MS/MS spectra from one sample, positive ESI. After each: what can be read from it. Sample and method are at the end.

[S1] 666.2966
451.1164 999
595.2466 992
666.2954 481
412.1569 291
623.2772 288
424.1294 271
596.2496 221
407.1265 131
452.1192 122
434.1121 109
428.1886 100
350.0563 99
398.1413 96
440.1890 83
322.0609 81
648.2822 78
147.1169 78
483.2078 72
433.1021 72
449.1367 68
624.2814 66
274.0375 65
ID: No annotation. RT 472 s.

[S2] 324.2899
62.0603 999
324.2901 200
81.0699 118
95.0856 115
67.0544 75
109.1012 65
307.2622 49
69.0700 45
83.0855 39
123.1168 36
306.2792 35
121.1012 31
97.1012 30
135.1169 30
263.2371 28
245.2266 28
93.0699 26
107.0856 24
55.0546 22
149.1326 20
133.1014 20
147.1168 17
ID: Lipid NAE 18:2 (C20H37NO2, [M+H]+); chains and positions are not fixed. RT 459 s.
Fragment ions: 62.0603 C2H8NO+ | 67.0544 C5H7+ | 69.0700 C5H9+ | 81.0699 C6H9+ | 95.0856 C7H11+ | 109.1012 C8H13+ | 324.2901 precursor

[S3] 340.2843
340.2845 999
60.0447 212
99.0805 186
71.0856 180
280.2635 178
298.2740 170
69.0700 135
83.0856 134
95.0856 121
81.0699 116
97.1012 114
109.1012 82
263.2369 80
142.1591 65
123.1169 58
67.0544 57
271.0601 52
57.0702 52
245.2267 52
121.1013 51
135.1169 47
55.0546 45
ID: Ion formula C20H38NO3+; adduct and structure open. RT 463 s.
Fragment ions: 55.0546 C4H7+ | 57.0702 C4H9+ | 60.0447 C2H6NO+ | 67.0544 C5H7+ | 69.0700 C5H9+ | 71.0856 C5H11+ | 81.0699 C6H9+ | 83.0856 C6H11+ | 95.0856 C7H11+ | 97.1012 C7H13+ | 99.0805 C6H11O+ | 109.1012 C8H13+ | 123.1169 C9H15+ | 135.1169 C10H15+ | 142.1591 C9H20N+ | 245.2267 C18H29+ | 263.2369 C18H31O+ | 280.2635 C18H34NO+ | 298.2740 C18H36NO2+ | 340.2845 precursor

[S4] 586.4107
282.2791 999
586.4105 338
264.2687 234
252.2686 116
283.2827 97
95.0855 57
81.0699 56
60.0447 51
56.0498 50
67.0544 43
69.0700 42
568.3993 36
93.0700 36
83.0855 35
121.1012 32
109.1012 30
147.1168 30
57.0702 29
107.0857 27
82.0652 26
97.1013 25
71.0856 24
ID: Ion formula C35H56NO6+; adduct and structure open. RT 459 s.
Fragment ions: 56.0498 C3H6N+ | 60.0447 C2H6NO+ | 67.0544 C5H7+ | 69.0700 C5H9+ | 81.0699 C6H9+ | 95.0855 C7H11+ | 252.2686 C17H34N+ | 264.2687 C18H34N+ | 282.2791 C18H36NO+ | 586.4105 precursor

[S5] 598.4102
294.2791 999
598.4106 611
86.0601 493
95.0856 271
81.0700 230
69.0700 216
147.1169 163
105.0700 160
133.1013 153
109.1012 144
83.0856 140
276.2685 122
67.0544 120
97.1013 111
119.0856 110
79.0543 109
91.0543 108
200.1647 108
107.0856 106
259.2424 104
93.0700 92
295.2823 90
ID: Ion formula C36H56NO6+; adduct and structure open. RT 467 s.
Fragment ions: 67.0544 C5H7+ | 69.0700 C5H9+ | 79.0543 C6H7+ | 81.0700 C6H9+ | 83.0856 C6H11+ | 86.0601 C4H8NO+ | 91.0543 C7H7+ | 93.0700 C7H9+ | 95.0856 C7H11+ | 97.1013 C7H13+ | 105.0700 C8H9+ | 107.0856 C8H11+ | 109.1012 C8H13+ | 119.0856 C9H11+ | 133.1013 C10H13+ | 147.1169 C11H15+ | 200.1647 C11H22NO2+ | 259.2424 C19H31+ | 276.2685 C19H34N+ | 294.2791 C19H36NO+ | 598.4106 precursor

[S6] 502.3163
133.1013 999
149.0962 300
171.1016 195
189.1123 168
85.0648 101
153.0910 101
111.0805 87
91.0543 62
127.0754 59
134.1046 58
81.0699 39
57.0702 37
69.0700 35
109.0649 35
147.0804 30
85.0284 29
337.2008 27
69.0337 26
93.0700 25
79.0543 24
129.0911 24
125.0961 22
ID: C29H40O6, [M+NH4]+: CCCc1ccc(C2OC(C(O)CO)C3OC(c4ccc(CCC)cc4)OC(CCC)C3O2)cc1 or an isomer (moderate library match). Compound class: Benzenoids / Benzene and substituted derivatives. RT 457 s.
Fragment ions: 79.0543 C6H7+ | 85.0648 C5H9O+ | 91.0543 C7H7+ | 109.0649 C7H9O+ | 133.1013 C10H13+ | 147.0804 C10H11O+ | 149.0962 C10H13O+ | 153.0910 C9H13O2+ | 171.1016 C9H15O3+ | 189.1123 C9H17O4+

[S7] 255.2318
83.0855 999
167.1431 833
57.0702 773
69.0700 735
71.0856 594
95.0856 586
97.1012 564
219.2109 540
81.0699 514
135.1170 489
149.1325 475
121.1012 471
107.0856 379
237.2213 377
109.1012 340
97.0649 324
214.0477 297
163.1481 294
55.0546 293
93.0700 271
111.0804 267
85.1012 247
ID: Ion formula C16H31O2+; adduct and structure open. Class: Fatty Acyls. RT 450 s.
Fragment ions: 55.0546 C4H7+ | 57.0702 C4H9+ | 69.0700 C5H9+ | 71.0856 C5H11+ | 81.0699 C6H9+ | 83.0855 C6H11+ | 85.1012 C6H13+ | 93.0700 C7H9+ | 95.0856 C7H11+ | 97.0649 C6H9O+ | 97.1012 C7H13+ | 107.0856 C8H11+ | 109.1012 C8H13+ | 111.0804 C7H11O+ | 135.1170 C10H15+ | 167.1431 C11H19O+ | 219.2109 C16H27+ | 237.2213 C16H29O+

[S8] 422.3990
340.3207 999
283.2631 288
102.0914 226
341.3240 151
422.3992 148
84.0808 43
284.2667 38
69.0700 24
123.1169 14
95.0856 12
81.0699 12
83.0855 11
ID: Ion formula C27H52NO2+; adduct and structure open. RT 471 s.
Fragment ions: 84.0808 C5H10N+ | 102.0914 C5H12NO+ | 283.2631 C18H35O2+ | 340.3207 C21H42NO2+ | 422.3992 precursor

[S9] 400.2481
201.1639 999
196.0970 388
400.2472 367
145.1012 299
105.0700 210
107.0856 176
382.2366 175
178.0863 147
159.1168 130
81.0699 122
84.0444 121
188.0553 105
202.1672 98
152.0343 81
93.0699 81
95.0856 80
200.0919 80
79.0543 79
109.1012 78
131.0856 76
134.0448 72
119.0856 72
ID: Level 3: C24H33NO4 | [M+H]+ | Altersetin or isomer | CC=CC=CC1C=CC2CC(C)CCC2C1(C)C(O)=C1C(=O)C(C(C)O)N=C1O The isomer CC=CC=CC1C=CC2CC(C)CCC2C1(C)C(=O)c1c(O)[nH]c(C(C)O)c1O fits about as well. (Organoheterocyclic compounds > Pyrrolines). RT 466 s.
Fragment ions: 79.0543 C6H7+ | 81.0699 C6H9+ | 84.0444 C4H6NO+ | 93.0699 C7H9+ | 95.0856 C7H11+ | 105.0700 C8H9+ | 107.0856 C8H11+ | 109.1012 C8H13+ | 119.0856 C9H11+ | 131.0856 C10H11+ | 145.1012 C11H13+ | 152.0343 C7H6NO3+ | 159.1168 C12H15+ | 178.0863 C10H12NO2+ | 196.0970 C10H14NO3+ | 201.1639 C15H21+ | 382.2366 C24H32NO3+ | 400.2472 precursor

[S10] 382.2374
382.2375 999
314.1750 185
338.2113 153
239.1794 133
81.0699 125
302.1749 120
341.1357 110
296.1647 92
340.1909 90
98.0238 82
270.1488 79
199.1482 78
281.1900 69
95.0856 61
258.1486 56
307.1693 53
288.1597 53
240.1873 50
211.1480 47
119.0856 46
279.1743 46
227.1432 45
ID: Ion formula C24H32NO3+; adduct and structure open. RT 448 s.
Fragment ions: 81.0699 C6H9+ | 95.0856 C7H11+ | 98.0238 C4H4NO2+ | 119.0856 C9H11+ | 199.1482 C15H19+ | 211.1480 C16H19+ | 227.1432 C16H19O+ | 239.1794 C18H23+ | 240.1873 C18H24+• | 258.1486 C16H20NO2+ | 270.1488 C17H20NO2+ | 279.1743 C20H23O+ | 281.1900 C20H25O+ | 288.1597 C17H22NO3+ | 296.1647 C19H22NO2+ | 302.1749 C18H24NO3+ | 307.1693 C21H23O2+ | 314.1750 C19H24NO3+ | 338.2113 C22H28NO2+ | 340.1909 C21H26NO3+ | 382.2375 precursor

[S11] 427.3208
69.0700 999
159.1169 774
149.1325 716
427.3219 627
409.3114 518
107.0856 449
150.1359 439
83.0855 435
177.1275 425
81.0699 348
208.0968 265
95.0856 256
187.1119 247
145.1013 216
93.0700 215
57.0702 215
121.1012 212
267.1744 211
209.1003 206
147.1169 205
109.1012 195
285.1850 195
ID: Ion formula C28H43O3+; adduct and structure open. RT 455 s.
Fragment ions: 57.0702 C4H9+ | 69.0700 C5H9+ | 81.0699 C6H9+ | 83.0855 C6H11+ | 93.0700 C7H9+ | 95.0856 C7H11+ | 107.0856 C8H11+ | 109.1012 C8H13+ | 145.1013 C11H13+ | 147.1169 C11H15+ | 149.1325 C11H17+ | 159.1169 C12H15+ | 177.1275 C12H17O+ | 187.1119 C13H15O+ | 267.1744 C19H23O+ | 285.1850 C19H25O2+ | 409.3114 C28H41O2+ | 427.3219 precursor

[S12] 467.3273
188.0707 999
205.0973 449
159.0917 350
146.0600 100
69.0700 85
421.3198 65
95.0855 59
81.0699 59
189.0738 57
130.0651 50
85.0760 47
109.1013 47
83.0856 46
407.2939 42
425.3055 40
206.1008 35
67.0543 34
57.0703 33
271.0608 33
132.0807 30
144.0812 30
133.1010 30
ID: C29H43N2O3+; most likely C29H42N2O3 as [M+H]+. No structure assigned. Class: Carboxylic acids and derivatives. RT 470 s.
Fragment ions: 69.0700 C5H9+ | 81.0699 C6H9+ | 83.0856 C6H11+ | 85.0760 C4H9N2+ | 95.0855 C7H11+ | 109.1013 C8H13+ | 130.0651 C9H8N+ | 146.0600 C9H8NO+ | 159.0917 C10H11N2+ | 188.0707 C11H10NO2+ | 205.0973 C11H13N2O2+ | 407.2939 C28H39O2+ | 425.3055 C28H41O3+

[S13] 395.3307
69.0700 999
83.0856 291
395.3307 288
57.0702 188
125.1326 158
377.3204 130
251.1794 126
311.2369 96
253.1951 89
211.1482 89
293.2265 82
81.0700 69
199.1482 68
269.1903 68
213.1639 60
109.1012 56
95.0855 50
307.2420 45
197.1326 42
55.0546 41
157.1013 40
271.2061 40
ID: Ion formula C28H43O+; adduct and structure open. Class: Steroids and steroid derivatives. RT 466 s.
Fragment ions: 55.0546 C4H7+ | 57.0702 C4H9+ | 69.0700 C5H9+ | 81.0700 C6H9+ | 83.0856 C6H11+ | 95.0855 C7H11+ | 109.1012 C8H13+ | 125.1326 C9H17+ | 197.1326 C15H17+ | 199.1482 C15H19+ | 211.1482 C16H19+ | 213.1639 C16H21+ | 251.1794 C19H23+ | 253.1951 C19H25+ | 269.1903 C19H25O+ | 293.2265 C22H29+ | 307.2420 C23H31+ | 311.2369 C22H31O+ | 377.3204 C28H41+ | 395.3307 precursor

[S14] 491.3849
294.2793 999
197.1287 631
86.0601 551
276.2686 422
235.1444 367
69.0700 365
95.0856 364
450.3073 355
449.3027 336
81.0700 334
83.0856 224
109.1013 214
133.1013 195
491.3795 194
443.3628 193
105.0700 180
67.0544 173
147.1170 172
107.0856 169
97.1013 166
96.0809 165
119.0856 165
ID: Ion formula C29H51N2O4+; adduct and structure open. RT 459 s.
Fragment ions: 67.0544 C5H7+ | 69.0700 C5H9+ | 81.0700 C6H9+ | 83.0856 C6H11+ | 86.0601 C4H8NO+ | 95.0856 C7H11+ | 96.0809 C6H10N+ | 97.1013 C7H13+ | 105.0700 C8H9+ | 107.0856 C8H11+ | 109.1013 C8H13+ | 119.0856 C9H11+ | 133.1013 C10H13+ | 147.1170 C11H15+ | 197.1287 C10H17N2O2+ | 235.1444 C13H19N2O2+ | 276.2686 C19H34N+ | 294.2793 C19H36NO+ | 443.3628 C28H47N2O2+ | 491.3795 precursor

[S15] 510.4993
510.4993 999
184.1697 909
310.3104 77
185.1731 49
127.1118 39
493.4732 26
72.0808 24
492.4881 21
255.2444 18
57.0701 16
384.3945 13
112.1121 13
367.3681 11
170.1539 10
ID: C31H64N3O2+; most likely C31H63N3O2 as [M+H]+. No structure assigned. Class: Fatty Acyls. RT 462 s.
Fragment ions: 127.1118 C8H15O+ | 184.1697 C11H22NO+ | 310.3104 C20H40NO+ | 510.4993 precursor
Candidates for C31H63N3O2 [M+H]+, with the chance of each: CCCCCCCCCCCCCCCC(=O)NCCCCNCCCNC(=O)CCCCCCC (in silico) (20%) | none of these (80%)

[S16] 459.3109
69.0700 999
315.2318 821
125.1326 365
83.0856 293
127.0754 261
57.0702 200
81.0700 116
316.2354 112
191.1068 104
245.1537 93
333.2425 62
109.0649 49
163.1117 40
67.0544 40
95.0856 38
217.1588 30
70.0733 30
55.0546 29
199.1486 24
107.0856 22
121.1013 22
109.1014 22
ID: Ion formula C28H43O5+; adduct and structure open. Class: Prenol lipids. RT 453 s.
Fragment ions: 57.0702 C4H9+ | 69.0700 C5H9+ | 81.0700 C6H9+ | 83.0856 C6H11+ | 109.0649 C7H9O+ | 125.1326 C9H17+ | 127.0754 C7H11O2+ | 163.1117 C11H15O+ | 191.1068 C12H15O2+ | 245.1537 C16H21O2+ | 315.2318 C21H31O2+ | 333.2425 C21H33O3+

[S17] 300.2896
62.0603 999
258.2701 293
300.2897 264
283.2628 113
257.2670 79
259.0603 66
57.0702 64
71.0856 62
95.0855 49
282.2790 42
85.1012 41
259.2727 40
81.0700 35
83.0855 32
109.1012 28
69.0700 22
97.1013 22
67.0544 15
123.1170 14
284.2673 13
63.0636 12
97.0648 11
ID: [M+H]+ of Palmitoylethanolamide (C18H37NO2); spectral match. CCCCCCCCCCCCCCCC(=O)NCCO Branching and double-bond position are not determined by this spectrum. Class: Organic acids and derivatives / Carboximidic acids and derivatives. RT 467 s.
Fragment ions: 57.0702 C4H9+ | 62.0603 C2H8NO+ | 67.0544 C5H7+ | 69.0700 C5H9+ | 71.0856 C5H11+ | 81.0700 C6H9+ | 83.0855 C6H11+ | 85.1012 C6H13+ | 95.0855 C7H11+ | 97.1013 C7H13+ | 109.1012 C8H13+ | 123.1170 C9H15+ | 282.2790 C18H36NO+ | 283.2628 C18H35O2+ | 300.2897 precursor

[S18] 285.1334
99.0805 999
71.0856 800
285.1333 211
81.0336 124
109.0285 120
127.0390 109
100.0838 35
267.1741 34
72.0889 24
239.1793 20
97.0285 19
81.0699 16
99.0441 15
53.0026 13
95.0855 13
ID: Ion formula probably C14H21O6+. RT 461 s.
Fragment ions: 71.0856 C5H11+ | 81.0336 C5H5O+ | 99.0805 C6H11O+ | 109.0285 C6H5O2+ | 127.0390 C6H7O3+ | 285.1333 precursor

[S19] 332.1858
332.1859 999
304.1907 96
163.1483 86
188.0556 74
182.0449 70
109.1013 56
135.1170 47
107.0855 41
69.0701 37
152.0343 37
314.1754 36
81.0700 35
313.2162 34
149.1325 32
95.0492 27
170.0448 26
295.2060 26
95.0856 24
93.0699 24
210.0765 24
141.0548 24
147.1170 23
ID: Ion formula C19H26NO4+; adduct and structure open. RT 464 s.
Fragment ions: 69.0701 C5H9+ | 81.0700 C6H9+ | 93.0699 C7H9+ | 95.0492 C6H7O+ | 95.0856 C7H11+ | 107.0855 C8H11+ | 109.1013 C8H13+ | 135.1170 C10H15+ | 141.0548 C7H9O3+ | 147.1170 C11H15+ | 149.1325 C11H17+ | 152.0343 C7H6NO3+ | 163.1483 C12H19+ | 170.0448 C7H8NO4+ | 182.0449 C8H8NO4+ | 210.0765 C10H12NO4+ | 304.1907 C18H26NO3+ | 314.1754 C19H24NO3+ | 332.1859 precursor

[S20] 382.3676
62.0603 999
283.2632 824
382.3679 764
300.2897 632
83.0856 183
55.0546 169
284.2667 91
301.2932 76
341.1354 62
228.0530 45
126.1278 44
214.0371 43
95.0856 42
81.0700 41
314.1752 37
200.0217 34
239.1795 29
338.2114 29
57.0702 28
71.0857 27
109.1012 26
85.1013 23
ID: Level 3: NAE 22:1 | C24H47NO2 | [M+H]+. RT 458 s.
Fragment ions: 55.0546 C4H7+ | 62.0603 C2H8NO+ | 81.0700 C6H9+ | 83.0856 C6H11+ | 95.0856 C7H11+ | 126.1278 C8H16N+ | 283.2632 C18H35O2+ | 300.2897 C18H38NO2+ | 382.3679 precursor

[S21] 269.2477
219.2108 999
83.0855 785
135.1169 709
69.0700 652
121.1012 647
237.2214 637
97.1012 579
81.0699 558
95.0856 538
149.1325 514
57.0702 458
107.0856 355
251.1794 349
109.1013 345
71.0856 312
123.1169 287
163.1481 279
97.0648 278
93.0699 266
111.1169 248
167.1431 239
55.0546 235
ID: Ion formula C17H33O2+; adduct and structure open. Class: Fatty Acyls. RT 464 s.
Fragment ions: 55.0546 C4H7+ | 57.0702 C4H9+ | 69.0700 C5H9+ | 71.0856 C5H11+ | 81.0699 C6H9+ | 83.0855 C6H11+ | 93.0699 C7H9+ | 95.0856 C7H11+ | 97.0648 C6H9O+ | 97.1012 C7H13+ | 107.0856 C8H11+ | 109.1013 C8H13+ | 111.1169 C8H15+ | 123.1169 C9H15+ | 135.1169 C10H15+ | 167.1431 C11H19O+ | 219.2108 C16H27+ | 237.2214 C16H29O+
Candidates for C17H34O3 [M+H-H2O]+, with the chance of each: methyl 7-hydroxyhexadecanoate, CCCCCCCCCC(O)CCCCCC(=O)OC (7%) | methyl 10-hydroxyhexadecanoate, CCCCCCC(O)CCCCCCCCC(=O)OC (7%) | methyl 8-hydroxyhexadecanoate, CCCCCCCCC(O)CCCCCCC(=O)OC (6%) | methyl 6-hydroxyhexadecanoate, CCCCCCCCCCC(O)CCCCC(=O)OC (5%) | methyl 9-hydroxyhexadecanoate, CCCCCCCC(O)CCCCCCCC(=O)OC (3%) | none of these (72%)

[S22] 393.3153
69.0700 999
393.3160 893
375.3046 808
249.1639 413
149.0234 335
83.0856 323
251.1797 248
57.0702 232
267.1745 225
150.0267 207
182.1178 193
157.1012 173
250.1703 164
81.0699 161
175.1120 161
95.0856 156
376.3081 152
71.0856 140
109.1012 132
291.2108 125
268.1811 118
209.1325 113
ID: Ion formula C28H41O+; adduct and structure open. RT 457 s.
Fragment ions: 57.0702 C4H9+ | 69.0700 C5H9+ | 71.0856 C5H11+ | 81.0699 C6H9+ | 83.0856 C6H11+ | 95.0856 C7H11+ | 109.1012 C8H13+ | 157.1012 C12H13+ | 175.1120 C12H15O+ | 209.1325 C16H17+ | 249.1639 C19H21+ | 251.1797 C19H23+ | 267.1745 C19H23O+ | 291.2108 C22H27+ | 375.3046 C28H39+ | 393.3160 precursor

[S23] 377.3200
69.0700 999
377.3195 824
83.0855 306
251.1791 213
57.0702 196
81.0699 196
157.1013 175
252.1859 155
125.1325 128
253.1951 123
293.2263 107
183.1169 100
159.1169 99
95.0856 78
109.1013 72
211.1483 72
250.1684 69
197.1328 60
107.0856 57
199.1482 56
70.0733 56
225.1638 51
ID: Ion formula C28H41+; adduct and structure open. Class: Steroids and steroid derivatives. RT 449 s.
Fragment ions: 57.0702 C4H9+ | 69.0700 C5H9+ | 81.0699 C6H9+ | 83.0855 C6H11+ | 95.0856 C7H11+ | 107.0856 C8H11+ | 109.1013 C8H13+ | 125.1325 C9H17+ | 157.1013 C12H13+ | 159.1169 C12H15+ | 183.1169 C14H15+ | 197.1328 C15H17+ | 199.1482 C15H19+ | 211.1483 C16H19+ | 225.1638 C17H21+ | 251.1791 C19H23+ | 253.1951 C19H25+ | 293.2263 C22H29+ | 377.3195 precursor

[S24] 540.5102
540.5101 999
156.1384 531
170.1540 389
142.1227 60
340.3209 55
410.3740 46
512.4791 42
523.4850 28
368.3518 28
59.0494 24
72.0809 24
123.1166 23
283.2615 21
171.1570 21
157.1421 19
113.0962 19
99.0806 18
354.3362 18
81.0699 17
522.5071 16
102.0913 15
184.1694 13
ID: Formula only (level 4): C32H65N3O3, [M+H]+. RT 470 s.
Fragment ions: 59.0494 C3H7O+ | 72.0809 C4H10N+ | 123.1166 C9H15+ | 142.1227 C8H16NO+ | 156.1384 C9H18NO+ | 170.1540 C10H20NO+ | 340.3209 C21H42NO2+ | 368.3518 C23H46NO2+ | 410.3740 C24H48N3O2+ | 512.4791 C30H62N3O3+ | 523.4850 C32H63N2O3+ | 540.5101 precursor

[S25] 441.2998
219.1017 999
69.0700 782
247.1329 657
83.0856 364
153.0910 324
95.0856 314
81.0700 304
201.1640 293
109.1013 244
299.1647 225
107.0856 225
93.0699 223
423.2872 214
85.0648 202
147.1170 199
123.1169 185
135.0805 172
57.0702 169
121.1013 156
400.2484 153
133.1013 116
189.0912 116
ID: Ion formula C28H41O4+; adduct and structure open. RT 469 s.
Fragment ions: 57.0702 C4H9+ | 69.0700 C5H9+ | 81.0700 C6H9+ | 83.0856 C6H11+ | 85.0648 C5H9O+ | 93.0699 C7H9+ | 95.0856 C7H11+ | 107.0856 C8H11+ | 109.1013 C8H13+ | 123.1169 C9H15+ | 133.1013 C10H13+ | 135.0805 C9H11O+ | 147.1170 C11H15+ | 153.0910 C9H13O2+ | 189.0912 C12H13O2+ | 201.1640 C15H21+ | 219.1017 C13H15O3+ | 247.1329 C15H19O3+ | 299.1647 C19H23O3+

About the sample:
Species: Alternaria
Mass spectrometer: Q Exactive
Study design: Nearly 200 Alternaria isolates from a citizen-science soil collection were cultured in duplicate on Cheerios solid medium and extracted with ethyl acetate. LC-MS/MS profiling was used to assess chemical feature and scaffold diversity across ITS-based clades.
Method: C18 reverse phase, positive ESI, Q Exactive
Material: fungal culture extract
Time: 3 weeks
Extract: ethyl acetate
Project: Chemical and Genetic Fungal Diversity
Keywords: LCMS, ALTERNARIA
Accession: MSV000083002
